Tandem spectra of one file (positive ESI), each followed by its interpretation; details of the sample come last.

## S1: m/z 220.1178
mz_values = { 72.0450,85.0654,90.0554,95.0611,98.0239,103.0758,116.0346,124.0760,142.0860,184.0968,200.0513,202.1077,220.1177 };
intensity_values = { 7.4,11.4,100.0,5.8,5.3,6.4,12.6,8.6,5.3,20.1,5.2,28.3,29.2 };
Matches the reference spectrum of pantothenic acid. Formula C9H17NO5, ion [M+H]+, structure CC(C)(CO)C(O)C(=O)NCCC(=O)O. Isomers are not excluded. Elutes at 0.5 min.
Peaks:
- 220.1177 = C9H18NO5+ precursor
- 202.1077 = C9H16NO4+ (H2O lost)
- 184.0968 = C9H14NO3+ (2 H2O lost)
- 142.0860 = C7H12NO2+ (C2H6O3 lost)
- 124.0760 = C7H10NO+ (C2H8O4 lost)
- 116.0346 = C4H6NO3+
- 103.0758 = C5H11O2+
- 98.0239 = C4H4NO2+
- 90.0554 = C3H8NO2+
- 85.0654 = C5H9O+
- 72.0450 = C3H6NO+

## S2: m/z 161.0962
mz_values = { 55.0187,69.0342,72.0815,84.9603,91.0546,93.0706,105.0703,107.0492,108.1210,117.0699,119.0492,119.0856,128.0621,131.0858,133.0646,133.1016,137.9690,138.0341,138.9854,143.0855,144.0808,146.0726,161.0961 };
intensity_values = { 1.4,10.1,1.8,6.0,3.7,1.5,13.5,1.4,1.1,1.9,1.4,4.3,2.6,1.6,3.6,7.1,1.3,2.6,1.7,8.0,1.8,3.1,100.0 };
The ion is C11H13O+. Confidence 1.00. Elutes at 2.8 min.
Peaks:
- 161.0961 = C11H13O+ precursor
- 146.0726 = C10H10O+•
- 143.0855 = C11H11+ (H2O lost)
- 133.1016 = C10H13+ (CO lost)
- 133.0646 = C9H9O+ (C2H4 lost)
- 131.0858 = C10H11+ (CH2O lost)
- 128.0621 = C10H8+•
- 119.0856 = C9H11+ (C2H2O lost)
- 119.0492 = C8H7O+ (C3H6 lost)
- 117.0699 = C9H9+ (C2H4O lost)
- 107.0492 = C7H7O+ (C4H6 lost)
- 105.0703 = C8H9+ (C3H4O lost)
- 93.0706 = C7H9+ (C4H4O lost)
- 91.0546 = C7H7+ (C4H6O lost)
- 69.0342 = C4H5O+ (C7H8 lost)
- 55.0187 = C3H3O+

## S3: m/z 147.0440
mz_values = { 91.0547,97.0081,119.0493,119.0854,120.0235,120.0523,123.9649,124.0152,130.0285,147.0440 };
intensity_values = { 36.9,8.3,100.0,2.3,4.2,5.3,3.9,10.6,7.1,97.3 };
The ion is C9H7O2+. May be an in-source fragment. Confidence 0.95. Elutes at 1.8 min.
Peaks:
- 147.0440 = C9H7O2+ precursor
- 119.0493 = C8H7O+ (CO lost)
- 91.0547 = C7H7+ (C2O2 lost)

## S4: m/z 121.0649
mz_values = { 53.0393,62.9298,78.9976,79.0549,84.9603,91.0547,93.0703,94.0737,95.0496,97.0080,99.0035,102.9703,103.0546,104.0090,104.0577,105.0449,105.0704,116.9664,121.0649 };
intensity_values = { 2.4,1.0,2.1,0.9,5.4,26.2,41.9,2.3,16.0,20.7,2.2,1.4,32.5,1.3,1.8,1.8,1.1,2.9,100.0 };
The ion is C8H9O+. Confidence 1.00. Elutes at 0.9 min.
Peaks:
- 121.0649 = C8H9O+ precursor
- 103.0546 = C8H7+ (H2O lost)
- 95.0496 = C6H7O+ (C2H2 lost)
- 93.0703 = C7H9+ (CO lost)
- 91.0547 = C7H7+ (CH2O lost)
- 53.0393 = C4H5+ (C4H4O lost)

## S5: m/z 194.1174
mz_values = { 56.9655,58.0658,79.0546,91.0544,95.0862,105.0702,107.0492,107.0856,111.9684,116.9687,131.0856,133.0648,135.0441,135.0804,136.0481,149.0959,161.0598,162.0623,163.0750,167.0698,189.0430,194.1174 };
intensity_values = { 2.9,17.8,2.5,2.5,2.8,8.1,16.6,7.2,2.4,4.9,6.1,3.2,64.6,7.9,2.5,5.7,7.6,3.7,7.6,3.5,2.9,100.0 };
The ion is C11H16NO2+. Confidence 1.00. Elutes at 2.7 min.
Peaks:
- 194.1174 = C11H16NO2+ precursor
- 163.0750 = C10H11O2+ (CH5N lost)
- 149.0959 = C10H13O+ (CH3NO lost)
- 135.0804 = C9H11O+ (C2H5NO lost)
- 135.0441 = C8H7O2+ (C3H9N lost)
- 133.0648 = C9H9O+ (C2H7NO lost)
- 131.0856 = C10H11+ (CH5NO2 lost)
- 107.0856 = C8H11+ (C3H5NO2 lost)
- 107.0492 = C7H7O+ (C4H9NO lost)
- 105.0702 = C8H9+ (C3H7NO2 lost)
- 95.0862 = C7H11+ (C4H5NO2 lost)
- 58.0658 = C3H8N+

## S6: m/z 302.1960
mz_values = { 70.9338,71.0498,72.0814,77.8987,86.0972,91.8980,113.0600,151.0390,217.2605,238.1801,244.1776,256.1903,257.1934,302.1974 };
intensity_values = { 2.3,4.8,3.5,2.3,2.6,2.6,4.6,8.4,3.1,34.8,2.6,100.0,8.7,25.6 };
Likely formula C15H27NO5 ([M+H]+, ion C15H28NO5+). Confidence 0.94. Elutes at 2.7 min.
Peaks:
- 302.1974 = C15H28NO5+ precursor
- 256.1903 = C14H26NO3+ (CH2O2 lost)
- 238.1801 = C14H24NO2+ (CH2O2 + H2O lost)
- 151.0390 = C8H7O3+
- 113.0600 = C6H9O2+
- 71.0498 = C4H7O+

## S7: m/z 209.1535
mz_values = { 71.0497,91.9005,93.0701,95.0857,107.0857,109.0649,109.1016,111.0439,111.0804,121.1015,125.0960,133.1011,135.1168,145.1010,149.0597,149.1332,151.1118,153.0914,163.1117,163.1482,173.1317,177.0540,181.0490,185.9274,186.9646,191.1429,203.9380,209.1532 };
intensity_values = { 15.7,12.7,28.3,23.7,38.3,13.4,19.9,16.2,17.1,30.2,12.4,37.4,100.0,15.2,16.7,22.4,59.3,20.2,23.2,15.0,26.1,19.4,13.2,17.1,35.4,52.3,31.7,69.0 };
The ion is C13H21O2+. Confidence 1.00. Elutes at 2.6 min.
Peaks:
- 209.1532 = C13H21O2+ precursor
- 191.1429 = C13H19O+ (H2O lost)
- 163.1482 = C12H19+ (CH2O2 lost)
- 163.1117 = C11H15O+ (C2H6O lost)
- 153.0914 = C9H13O2+ (C4H8 lost)
- 151.1118 = C10H15O+ (C3H6O lost)
- 149.1332 = C11H17+ (C2H4O2 lost)
- 145.1010 = C11H13+ (C2H8O2 lost)
- 135.1168 = C10H15+ (C3H6O2 lost)
- 133.1011 = C10H13+ (C3H8O2 lost)
- 125.0960 = C8H13O+ (C5H8O lost)
- 121.1015 = C9H13+ (C4H8O2 lost)
- 111.0804 = C7H11O+ (C6H10O lost)
- 111.0439 = C6H7O2+ (C7H14 lost)
- 109.1016 = C8H13+
- 109.0649 = C7H9O+
- 107.0857 = C8H11+
- 95.0857 = C7H11+
- 93.0701 = C7H9+
- 71.0497 = C4H7O+

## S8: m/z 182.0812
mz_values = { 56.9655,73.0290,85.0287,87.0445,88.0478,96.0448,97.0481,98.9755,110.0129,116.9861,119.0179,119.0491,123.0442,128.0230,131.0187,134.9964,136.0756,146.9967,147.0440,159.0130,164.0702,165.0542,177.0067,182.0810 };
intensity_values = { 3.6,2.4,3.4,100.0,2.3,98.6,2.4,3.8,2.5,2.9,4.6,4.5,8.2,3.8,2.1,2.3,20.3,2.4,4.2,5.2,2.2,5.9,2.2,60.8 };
The ion is C9H12NO3+. Confidence 1.00. Elutes at 0.4 min.
Peaks:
- 182.0810 = C9H12NO3+ precursor
- 165.0542 = C9H9O3+ (NH3 lost)
- 147.0440 = C9H7O2+ (H2O + NH3 lost)
- 136.0756 = C8H10NO+ (CH2O2 lost)
- 123.0442 = C7H7O2+ (C2H5NO lost)
- 119.0491 = C8H7O+ (CH5NO2 lost)
- 96.0448 = C5H6NO+ (C4H6O2 lost)
- 87.0445 = C4H7O2+ (C5H5NO lost)

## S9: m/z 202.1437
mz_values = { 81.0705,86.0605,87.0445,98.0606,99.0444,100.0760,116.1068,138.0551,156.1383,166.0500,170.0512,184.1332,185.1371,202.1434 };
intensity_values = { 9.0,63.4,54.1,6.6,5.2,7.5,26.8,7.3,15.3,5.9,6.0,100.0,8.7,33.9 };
Likely formula C10H19NO3 ([M+H]+, ion C10H20NO3+). Confidence 0.90. Elutes at 0.7 min.
Peaks:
- 202.1434 = C10H20NO3+ precursor
- 184.1332 = C10H18NO2+ (H2O lost)
- 156.1383 = C9H18NO+ (CH2O2 lost)
- 116.1068 = C6H14NO+ (C4H6O2 lost)
- 100.0760 = C5H10NO+
- 99.0444 = C5H7O2+
- 98.0606 = C5H8NO+
- 87.0445 = C4H7O2+
- 86.0605 = C4H8NO+
- 81.0705 = C6H9+

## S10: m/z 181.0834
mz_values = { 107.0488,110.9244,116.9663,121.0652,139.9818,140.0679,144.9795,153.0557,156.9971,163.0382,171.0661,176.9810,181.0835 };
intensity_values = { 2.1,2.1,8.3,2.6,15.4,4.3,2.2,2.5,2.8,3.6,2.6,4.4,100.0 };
No annotation. Elutes at 1.0 min.

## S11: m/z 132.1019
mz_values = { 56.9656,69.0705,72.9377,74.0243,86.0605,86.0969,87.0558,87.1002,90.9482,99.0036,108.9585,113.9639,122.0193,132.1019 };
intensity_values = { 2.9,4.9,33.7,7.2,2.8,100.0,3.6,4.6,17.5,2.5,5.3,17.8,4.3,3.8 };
Likely formula C6H13NO2 ([M+H]+, ion C6H14NO2+). Confidence 0.98. Elutes at 0.4 min.
Peaks:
- 132.1019 = C6H14NO2+ precursor
- 86.0969 = C5H12N+ (CH2O2 lost)
- 74.0243 = C2H4NO2+ (C4H10 lost)
- 69.0705 = C5H9+ (CH5NO2 lost)
Ranked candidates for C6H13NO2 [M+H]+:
- Leucine, CC(C)CC(N)C(=O)O, p=29%
- Isoleucine, CCC(C)C(N)C(=O)O, p=12%
- Norleucine, CCCCC(N)C(=O)O, p=5%
- other, p=54%

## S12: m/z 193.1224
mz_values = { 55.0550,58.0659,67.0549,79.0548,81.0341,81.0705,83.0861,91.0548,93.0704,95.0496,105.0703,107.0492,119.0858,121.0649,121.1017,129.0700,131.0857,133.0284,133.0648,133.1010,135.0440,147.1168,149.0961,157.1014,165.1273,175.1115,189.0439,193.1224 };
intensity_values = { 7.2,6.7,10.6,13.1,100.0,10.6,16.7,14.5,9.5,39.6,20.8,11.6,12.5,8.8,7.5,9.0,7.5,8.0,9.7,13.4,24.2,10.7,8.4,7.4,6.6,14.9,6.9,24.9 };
The ion is C12H17O2+. Confidence 1.00. Elutes at 2.9 min.
Peaks:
- 193.1224 = C12H17O2+ precursor
- 175.1115 = C12H15O+ (H2O lost)
- 165.1273 = C11H17O+ (CO lost)
- 157.1014 = C12H13+ (2 H2O lost)
- 149.0961 = C10H13O+ (C2H4O lost)
- 147.1168 = C11H15+ (CH2O2 lost)
- 135.0440 = C8H7O2+ (C4H10 lost)
- 133.1010 = C10H13+ (C2H4O2 lost)
- 133.0648 = C9H9O+ (C3H8O lost)
- 131.0857 = C10H11+ (C2H6O2 lost)
- 129.0700 = C10H9+ (C2H8O2 lost)
- 121.1017 = C9H13+ (C3H4O2 lost)
- 121.0649 = C8H9O+ (C4H8O lost)
- 119.0858 = C9H11+ (C3H6O2 lost)
- 107.0492 = C7H7O+ (C5H10O lost)
- 105.0703 = C8H9+ (C4H8O2 lost)
- 95.0496 = C6H7O+ (C6H10O lost)
- 93.0704 = C7H9+
- 91.0548 = C7H7+
- 83.0861 = C6H11+
- 81.0705 = C6H9+
- 81.0341 = C5H5O+
- 79.0548 = C6H7+
- 67.0549 = C5H7+
- 55.0550 = C4H7+

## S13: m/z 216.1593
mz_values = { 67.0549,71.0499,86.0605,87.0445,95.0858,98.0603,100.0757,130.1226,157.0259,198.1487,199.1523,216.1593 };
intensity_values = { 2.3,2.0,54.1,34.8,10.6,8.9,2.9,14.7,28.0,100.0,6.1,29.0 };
Likely formula C11H21NO3 ([M+H]+, ion C11H22NO3+). Class: Carboxylic acids and derivatives. Confidence 0.93. Elutes at 2.1 min.
Peaks:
- 216.1593 = C11H22NO3+ precursor
- 198.1487 = C11H20NO2+ (H2O lost)
- 130.1226 = C7H16NO+ (C4H6O2 lost)
- 98.0603 = C5H8NO+
- 95.0858 = C7H11+
- 87.0445 = C4H7O2+
- 86.0605 = C4H8NO+

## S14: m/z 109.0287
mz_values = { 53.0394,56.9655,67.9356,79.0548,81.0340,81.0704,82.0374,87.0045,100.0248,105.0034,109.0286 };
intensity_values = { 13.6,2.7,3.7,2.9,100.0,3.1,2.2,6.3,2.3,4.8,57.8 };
The ion is C6H5O2+. Confidence 1.00. Elutes at 0.4 min.
Peaks:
- 109.0286 = C6H5O2+ precursor
- 81.0340 = C5H5O+ (CO lost)
- 53.0394 = C4H5+ (C2O2 lost)
Ranked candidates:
- 1,4-benzoquinone, O=C1C=CC(=O)C=C1 as [M+H]+, p=27%
- 5-Hydroxymethyl-2-furancarboxaldehyde, O=Cc1ccc(CO)o1 as [M+H-H2O]+, p=10%
- 1,2-Benzoquinone, O=C1C=CC=CC1=O as [M+H]+, p=6%
- other, p=57%

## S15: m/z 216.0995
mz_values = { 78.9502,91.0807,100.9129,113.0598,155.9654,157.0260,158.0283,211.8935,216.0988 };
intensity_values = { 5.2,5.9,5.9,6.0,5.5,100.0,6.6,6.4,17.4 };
The ion is C11H15NNaO2+. Another ion of the same compound would help confirm this. Confidence 0.98. Elutes at 1.2 min.
Peaks:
- 216.0988 = C11H15NNaO2+ precursor
- 157.0260 = C8H6NaO2+ (C3H9N lost)
- 113.0598 = C6H9O2+

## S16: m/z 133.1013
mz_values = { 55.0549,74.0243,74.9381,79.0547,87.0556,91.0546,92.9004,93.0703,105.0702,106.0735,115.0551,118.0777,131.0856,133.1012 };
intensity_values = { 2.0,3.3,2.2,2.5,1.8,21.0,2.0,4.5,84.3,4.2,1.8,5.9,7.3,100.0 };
The ion is C10H13+. Confidence 1.00. Elutes at 2.8 min.
Peaks:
- 133.1012 = C10H13+ precursor
- 105.0702 = C8H9+ (C2H4 lost)
- 93.0703 = C7H9+ (C3H4 lost)
- 91.0546 = C7H7+ (C3H6 lost)

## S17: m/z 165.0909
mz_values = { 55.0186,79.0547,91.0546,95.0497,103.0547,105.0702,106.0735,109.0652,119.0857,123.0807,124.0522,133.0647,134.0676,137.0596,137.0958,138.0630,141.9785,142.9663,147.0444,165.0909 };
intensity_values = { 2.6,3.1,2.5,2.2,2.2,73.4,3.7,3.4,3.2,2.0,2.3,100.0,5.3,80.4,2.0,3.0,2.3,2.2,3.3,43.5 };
The ion is C10H13O2+. Confidence 1.00. Elutes at 2.3 min.
Peaks:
- 165.0909 = C10H13O2+ precursor
- 137.0596 = C8H9O2+ (C2H4 lost)
- 133.0647 = C9H9O+ (CH4O lost)
- 105.0702 = C8H9+ (C2H4O2 lost)

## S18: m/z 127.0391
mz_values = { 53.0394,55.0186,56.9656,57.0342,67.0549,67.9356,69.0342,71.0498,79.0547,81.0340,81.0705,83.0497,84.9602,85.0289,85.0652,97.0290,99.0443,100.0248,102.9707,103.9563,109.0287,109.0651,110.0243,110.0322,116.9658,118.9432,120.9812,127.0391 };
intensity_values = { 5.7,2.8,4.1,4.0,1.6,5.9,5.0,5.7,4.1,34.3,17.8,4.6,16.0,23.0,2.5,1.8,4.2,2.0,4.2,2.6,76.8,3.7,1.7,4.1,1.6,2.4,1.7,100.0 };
The ion is C6H7O3+. Confidence 1.00. Elutes at 0.6 min.
Peaks:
- 127.0391 = C6H7O3+ precursor
- 109.0287 = C6H5O2+ (H2O lost)
- 99.0443 = C5H7O2+ (CO lost)
- 85.0289 = C4H5O2+ (C2H2O lost)
- 83.0497 = C5H7O+ (CO2 lost)
- 81.0340 = C5H5O+ (CH2O2 lost)
- 71.0498 = C4H7O+ (C2O2 lost)
- 69.0342 = C4H5O+ (C2H2O2 lost)
- 57.0342 = C3H5O+ (C3H2O2 lost)
- 53.0394 = C4H5+ (C2H2O3 lost)

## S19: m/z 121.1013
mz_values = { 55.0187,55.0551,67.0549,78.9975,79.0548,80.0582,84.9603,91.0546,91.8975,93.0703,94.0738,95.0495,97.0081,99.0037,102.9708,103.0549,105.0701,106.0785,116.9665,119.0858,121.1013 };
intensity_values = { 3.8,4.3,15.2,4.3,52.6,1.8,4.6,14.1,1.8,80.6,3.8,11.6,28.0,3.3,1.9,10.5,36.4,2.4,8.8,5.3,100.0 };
The ion is C9H13+. Confidence 1.00. Elutes at 2.7 min.
Peaks:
- 121.1013 = C9H13+ precursor
- 105.0701 = C8H9+ (CH4 lost)
- 93.0703 = C7H9+ (C2H4 lost)
- 91.0546 = C7H7+ (C2H6 lost)
- 79.0548 = C6H7+ (C3H6 lost)
- 67.0549 = C5H7+ (C4H6 lost)
- 55.0551 = C4H7+ (C5H6 lost)

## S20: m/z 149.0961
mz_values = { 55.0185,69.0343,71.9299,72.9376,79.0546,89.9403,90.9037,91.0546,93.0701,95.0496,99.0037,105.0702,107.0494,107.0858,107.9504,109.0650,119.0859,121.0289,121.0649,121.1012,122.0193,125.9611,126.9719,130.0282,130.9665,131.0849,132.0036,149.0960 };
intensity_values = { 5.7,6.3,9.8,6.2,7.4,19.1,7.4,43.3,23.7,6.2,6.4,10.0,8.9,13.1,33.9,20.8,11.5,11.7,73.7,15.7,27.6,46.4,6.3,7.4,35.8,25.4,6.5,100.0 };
The ion is C10H13O+. Confidence 1.00. Elutes at 2.5 min.
Peaks:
- 149.0960 = C10H13O+ precursor
- 131.0849 = C10H11+ (H2O lost)
- 121.1012 = C9H13+ (CO lost)
- 121.0649 = C8H9O+ (C2H4 lost)
- 119.0859 = C9H11+ (CH2O lost)
- 109.0650 = C7H9O+ (C3H4 lost)
- 107.0858 = C8H11+ (C2H2O lost)
- 107.0494 = C7H7O+ (C3H6 lost)
- 105.0702 = C8H9+ (C2H4O lost)
- 95.0496 = C6H7O+ (C4H6 lost)
- 93.0701 = C7H9+ (C3H4O lost)
- 91.0546 = C7H7+ (C3H6O lost)
- 79.0546 = C6H7+ (C4H6O lost)
- 69.0343 = C4H5O+ (C6H8 lost)
- 55.0185 = C3H3O+ (C7H10 lost)

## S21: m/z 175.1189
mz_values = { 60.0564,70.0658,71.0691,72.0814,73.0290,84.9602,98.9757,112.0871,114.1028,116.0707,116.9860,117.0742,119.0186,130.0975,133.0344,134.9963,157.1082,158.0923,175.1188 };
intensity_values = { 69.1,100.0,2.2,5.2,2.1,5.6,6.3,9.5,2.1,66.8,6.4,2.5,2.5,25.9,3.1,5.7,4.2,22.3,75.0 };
Neutral formula C6H14N4O2 ([M+H]+); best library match Arginine, SMILES C(CCC(N)C(=O)O)NC(=N)N. Elutes at 0.3 min.
Peaks:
- 175.1188 = C6H15N4O2+ precursor
- 158.0923 = C6H12N3O2+ (NH3 lost)
- 157.1082 = C6H13N4O+ (H2O lost)
- 130.0975 = C5H12N3O+ (CH3NO lost)
- 116.0707 = C5H10NO2+ (CH5N3 lost)
- 114.1028 = C5H12N3+ (CH3NO2 lost)
- 112.0871 = C5H10N3+ (CH5NO2 lost)
- 72.0814 = C4H10N+
- 70.0658 = C4H8N+

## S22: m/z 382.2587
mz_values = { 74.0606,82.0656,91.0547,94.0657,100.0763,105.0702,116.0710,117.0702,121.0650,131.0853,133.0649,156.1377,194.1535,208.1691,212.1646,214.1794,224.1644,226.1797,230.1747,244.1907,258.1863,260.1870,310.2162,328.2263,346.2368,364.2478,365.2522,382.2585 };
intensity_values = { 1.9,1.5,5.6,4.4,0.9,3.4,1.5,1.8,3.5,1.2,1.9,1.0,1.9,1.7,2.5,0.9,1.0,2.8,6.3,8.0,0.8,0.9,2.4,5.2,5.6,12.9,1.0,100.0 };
Likely formula C21H35NO5 ([M+H]+, ion C21H36NO5+). Confidence 0.98. Elutes at 2.7 min.
Peaks:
- 382.2585 = C21H36NO5+ precursor
- 364.2478 = C21H34NO4+ (H2O lost)
- 310.2162 = C21H28NO+ (H8O4 lost)
- 260.1870 = C13H26NO4+
- 244.1907 = C13H26NO3+
- 230.1747 = C12H24NO3+
- 226.1797 = C13H24NO2+
- 224.1644 = C13H22NO2+
- 212.1646 = C12H22NO2+
- 208.1691 = C13H22NO+
- 194.1535 = C12H20NO+
- 156.1377 = C9H18NO+
- 133.0649 = C9H9O+
- 131.0853 = C10H11+
- 121.0650 = C8H9O+
- 117.0702 = C9H9+
- 116.0710 = C5H10NO2+
- 105.0702 = C8H9+
- 100.0763 = C5H10NO+
- 94.0657 = C6H8N+
- 91.0547 = C7H7+
- 82.0656 = C5H8N+
- 74.0606 = C3H8NO+

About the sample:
Mass spectrometer: Q Exactive
Study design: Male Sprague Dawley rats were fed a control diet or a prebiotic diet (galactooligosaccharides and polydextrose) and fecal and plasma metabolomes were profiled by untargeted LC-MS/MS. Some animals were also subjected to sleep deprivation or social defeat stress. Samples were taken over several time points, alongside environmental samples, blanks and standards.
Run type: blank
Method: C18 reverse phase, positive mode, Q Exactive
Title: ONR Primary - Stool and Plasma
Accession: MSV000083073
